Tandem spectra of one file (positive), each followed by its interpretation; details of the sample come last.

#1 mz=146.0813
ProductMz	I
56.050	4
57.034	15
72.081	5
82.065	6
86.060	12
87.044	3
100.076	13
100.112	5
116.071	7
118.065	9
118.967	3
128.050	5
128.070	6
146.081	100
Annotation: C6H12NO3+; most likely C6H11NO3 as [M+H]+. No structure assigned. Estimated probability 0.77. Eluted at 1.4 min.
Fragment ions: m/z 56.050 C3H6N+ (C3H6O3 lost); m/z 57.034 C3H5O+ (C3H7NO2 lost); m/z 72.081 C4H10N+ (C2H2O3 lost); m/z 82.065 C5H8N+ (CH2O2 + H2O lost); m/z 86.060 C4H8NO+ (C2H4O2 lost); m/z 87.044 C4H7O2+ (C2H5NO lost); m/z 100.076 C5H10NO+ (CH2O2 lost); m/z 116.071 C5H10NO2+ (CH2O lost); m/z 128.070 C6H10NO2+ (H2O lost); m/z 146.081 precursor

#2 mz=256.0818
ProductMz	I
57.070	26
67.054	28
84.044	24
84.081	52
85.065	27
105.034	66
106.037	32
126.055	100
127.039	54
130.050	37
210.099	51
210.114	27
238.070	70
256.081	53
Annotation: Composition C11H14NO6+; not identified further. Estimated probability 1.00. Eluted at 1.5 min.
Fragment ions: m/z 57.070 C4H9+; m/z 67.054 C5H7+; m/z 84.044 C4H6NO+; m/z 84.081 C5H10N+; m/z 85.065 C5H9O+; m/z 105.034 C7H5O+; m/z 126.055 C6H8NO2+; m/z 127.039 C6H7O3+; m/z 130.050 C5H8NO3+; m/z 238.070 C11H12NO5+ (H2O lost); m/z 256.081 precursor

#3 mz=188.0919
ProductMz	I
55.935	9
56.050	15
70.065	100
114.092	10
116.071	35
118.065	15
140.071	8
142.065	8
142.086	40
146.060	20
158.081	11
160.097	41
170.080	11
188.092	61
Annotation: C8H14NO4+; most likely C8H13NO4 as [M+H]+. No structure assigned. Estimated probability 0.74. Eluted at 2.3 min.
Fragment ions: m/z 56.050 C3H6N+; m/z 70.065 C4H8N+; m/z 114.092 C6H12NO+ (C2H2O3 lost); m/z 116.071 C5H10NO2+ (C3H4O2 lost); m/z 140.071 C7H10NO2+ (CH4O2 lost); m/z 142.086 C7H12NO2+ (CH2O2 lost); m/z 158.081 C7H12NO3+ (CH2O lost); m/z 160.097 C7H14NO3+ (CO lost); m/z 170.080 C8H12NO3+ (H2O lost); m/z 188.092 precursor

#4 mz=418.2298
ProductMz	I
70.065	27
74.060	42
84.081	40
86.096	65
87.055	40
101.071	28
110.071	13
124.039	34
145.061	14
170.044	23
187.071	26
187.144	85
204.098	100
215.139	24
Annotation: C17H32N5O7+; most likely C17H31N5O7 as [M+H]+. No structure assigned. Class: Polypeptides. Estimated probability 0.97. Eluted at 2.9 min.
Candidates for C17H31N5O7 [M+H]+, with the chance of each: 0.10 CC(C)CC(NC(=O)C(N)C(C)O)C(=O)NC(CC(N)=O)C(=O)NC(C)C(=O)O (in silico); 0.04 CCC(C)C(NC(=O)C(N)C(C)O)C(=O)NC(CC(N)=O)C(=O)NC(C)C(=O)O (in silico); 0.86 something else
Fragment ions: m/z 70.065 C4H8N+; m/z 74.060 C3H8NO+; m/z 84.081 C5H10N+; m/z 86.096 C5H12N+; m/z 87.055 C3H7N2O+; m/z 101.071 C4H9N2O+; m/z 110.071 C5H8N3+; m/z 124.039 C6H6NO2+; m/z 145.061 C5H9N2O3+; m/z 170.044 C7H8NO4+; m/z 187.071 C7H11N2O4+; m/z 187.144 C9H19N2O2+; m/z 204.098 C7H14N3O4+; m/z 215.139 C10H19N2O3+

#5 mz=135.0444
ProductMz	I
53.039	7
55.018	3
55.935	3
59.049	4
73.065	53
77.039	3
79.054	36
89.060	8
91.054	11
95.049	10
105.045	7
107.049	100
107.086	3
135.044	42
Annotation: Composition C8H7O2+; not identified further. Estimated probability 1.00. Eluted at 3.2 min.
Fragment ions: m/z 53.039 C4H5+ (C4H2O2 lost); m/z 79.054 C6H7+ (C2O2 lost); m/z 91.054 C7H7+ (CO2 lost); m/z 107.049 C7H7O+ (CO lost); m/z 135.044 precursor

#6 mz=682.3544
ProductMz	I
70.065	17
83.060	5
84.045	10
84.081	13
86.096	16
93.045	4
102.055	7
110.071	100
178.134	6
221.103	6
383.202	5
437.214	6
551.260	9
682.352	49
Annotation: C29H48N9O10+; most likely C29H47N9O10 as [M+H]+. No structure assigned. Class: Polypeptides. Estimated probability 0.91. Eluted at 3.3 min.
Fragment ions: m/z 70.065 C4H8N+; m/z 83.060 C4H7N2+; m/z 84.045 C4H6NO+; m/z 84.081 C5H10N+; m/z 86.096 C5H12N+; m/z 93.045 C5H5N2+; m/z 102.055 C4H8NO2+; m/z 110.071 C5H8N3+; m/z 178.134 C10H16N3+; m/z 221.103 C10H13N4O2+; m/z 682.352 precursor

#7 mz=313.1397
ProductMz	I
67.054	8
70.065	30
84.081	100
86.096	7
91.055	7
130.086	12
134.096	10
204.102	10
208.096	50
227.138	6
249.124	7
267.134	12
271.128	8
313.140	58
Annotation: C14H21N2O6+; most likely C14H20N2O6 as [M+H]+. No structure assigned. Class: Carboxylic acids and derivatives. Estimated probability 0.92. Eluted at 3.3 min.
Candidates for C14H20N2O6 [M+H]+, with the chance of each: 0.05 CC(=O)NC(CCCCNC=C1C(=O)CCOC1=O)C(=O)O (in silico); 0.05 CC(=O)NC(CCCCn1cc(O)c(=O)cc1CO)C(=O)O (in silico); 0.90 something else
Fragment ions: m/z 67.054 C5H7+; m/z 70.065 C4H8N+; m/z 84.081 C5H10N+; m/z 86.096 C5H12N+; m/z 91.055 C7H7+; m/z 130.086 C6H12NO2+; m/z 134.096 C9H12N+; m/z 204.102 C12H14NO2+; m/z 208.096 C11H14NO3+; m/z 227.138 C11H19N2O3+ (C3H2O3 lost); m/z 249.124 C13H17N2O3+ (CH2O2 + H2O lost); m/z 267.134 C13H19N2O4+ (CH2O2 lost); m/z 271.128 C12H19N2O5+ (C2H2O lost); m/z 313.140 precursor

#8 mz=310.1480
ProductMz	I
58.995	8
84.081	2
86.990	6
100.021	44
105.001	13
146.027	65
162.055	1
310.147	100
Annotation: C16H24NO3S+ fits the precursor and fragments; [M+H]+ of C16H23NO3S. Structure not assigned. Eluted at 3.5 min.
Fragment ions: m/z 58.995 C2H3S+; m/z 86.990 C3H3OS+; m/z 100.021 C4H6NS+; m/z 105.001 C3H5O2S+; m/z 146.027 C5H8NO2S+; m/z 310.147 precursor

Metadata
Organism: Mus musculus
MS platform: Q Exactive
Strain: C57BL/6J
Method: Q Exactive
Material: feces
Title: Hyperglycemic Gut Antibiotic Resilience
